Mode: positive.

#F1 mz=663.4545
strong (>30%): 439.1975 495.2627 496.2669 551.3258 [C34H48O4P+ (loss of C8H16)] 607.3909 [C38H56O4P+ (loss of C4H8)]
medium (5-30%): 383.1326 440.2018 497.2697 552.3318 608.3922 663.4556 [C42H64O4P+ (precursor)]
weak (<5%): 553.3322 609.3936
Annotation?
Neutral formula C42H63O4P ([M+H]+); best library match Tris(2,4-di-tert-butylphenyl)phosphate, SMILES CC(C)(C)c1ccc(OP(=O)(Oc2ccc(C(C)(C)C)cc2C(C)(C)C)Oc2ccc(C(C)(C)C)cc2C(C)(C)C)c(C(C)(C)C)c1. tR 510 s.

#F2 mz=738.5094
strong (>30%): 597.4868 [C39H65O4+ (loss of C2H8NO4P)] 598.4904
medium (5-30%): 263.2238 599.4919
weak (<5%): 95.0579 109.0757 121.0763 123.0920 133.0771 135.0932 149.1103 161.1105 261.2084 306.2692 335.2486 337.2643
Annotation?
Fragments are those of a phosphatidylethanolamine. Mass fits PE 36:5, C41H72NO8P, as [M+H]+. tR 443 s.

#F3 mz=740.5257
strong (>30%): 599.5027 [C39H67O4+ (loss of C2H8NO4P)] 600.5059
medium (5-30%): 263.2238 [C17H29NO+•] 306.2684 337.2645 601.5098
weak (<5%): 81.0402 95.0574 109.0748 121.0765 123.0920 137.1091 149.1107 161.1119 245.2102 338.2679
Best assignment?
Fragments are those of a phosphatidylethanolamine. Mass fits PE 36:4, C41H74NO8P, as [M+H]+. Sum composition; the individual chains are not resolved. tR 561 s.

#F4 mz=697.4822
strong (>30%): 599.5023 [C39H67O4+ (loss of H3PO4)] 600.5059
medium (5-30%): 95.0572 109.0759 123.0928 149.1091 154.9881 245.2095 263.2232 337.2654 597.4845 [C39H65O4+ (loss of H5O4P)] 601.5104
weak (<5%): 105.0433 133.0769 137.1099 147.0943 150.1143 151.1267 161.1122 163.1278 175.1287 264.2223 319.2539 335.2443 338.2656 535.4716 596.4709 598.4941
Annotation?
Likely formula C39H69O8P ([M+H]+, ion C39H70O8P+). (p = 0.93). tR 560 s.

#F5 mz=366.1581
strong (>30%): 120.0561 166.0658 173.1082 185.0791 [C7H11N3O3+•]
medium (5-30%): 86.0676 121.0594 122.0450 [C3H8NO4+] 126.0020 127.0082 129.0772 [C4H9N4O+] 156.0527 184.0736 [C4H11FN3O4+ (loss of C12H10N2)] 186.0845 201.1034 [C9H14FN2O2+ (loss of C7H7N3O2)] 217.1402 219.1324 227.0897 229.0706 230.0815 233.0589 253.1054 253.1365 256.0645 [C14H9FN2O2+•] 292.1343 305.1570 306.2045 351.1610 364.1739
Which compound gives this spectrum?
Formula only (level 4): C16H20FN5O4, [M+H]+. tR 172 s.

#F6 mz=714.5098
strong (>30%): 573.4866 [C37H65O4+ (loss of C2H8NO4P)] 574.4888 599.5013 619.4682 [C34H68O7P+ (loss of C5H5NO)] 621.4856 [C34H70O7P+ (loss of C5H3NO)]
medium (5-30%): 81.0405 95.0575 109.0752 120.9412 123.0923 149.1117 163.9866 237.2064 263.2255 337.2625 461.2008 575.4944 597.4862 600.5046 620.4720
weak (<5%): 121.0770 133.0776 135.0928 137.1092 306.2690 548.4706 570.4573 598.4855 [C38H64NO4+ (loss of CH9O4P)]
Identity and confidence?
phosphatidylethanolamine; PE 34:3; C39H72NO8P; [M+H]+. tR 553 s.

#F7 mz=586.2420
strong (>30%): 145.0382 336.1543 [C16H22N3O5+] 354.1645 439.1844
medium (5-30%): 146.0415 199.0530 218.1378 [C10H20NO4+] 250.1654 274.0897 276.1290 [C9H18N5O5+] 278.1622 291.1284 304.1258 305.1283 337.1560 355.1677 379.1622 407.1566 [C18H23N4O7+ (loss of C9H10FN3)] 421.1726 [C19H25N4O7+ (loss of C8H8FN3)] 440.1873 441.1846 [C25H22FN6O+ (loss of C2H11NO6)] 457.1953 458.1984 511.2071 [C25H29N5O7+•] 568.2307 [C27H31FN7O6+ (loss of H2O)]
weak (<5%): 279.1635 319.1272 422.1618
Identity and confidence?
Best formula C27H32FN7O7 as [M+H]+; not identified further. tR 203 s.

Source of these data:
Study organism: Several mushrooms species
MS platform: impact HD
Setting: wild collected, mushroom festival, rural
Extract: methanol
Material: mushroom fruiting body tissue
Dataset: Mount Pisgah Mushrooms 2019 Samples
Repository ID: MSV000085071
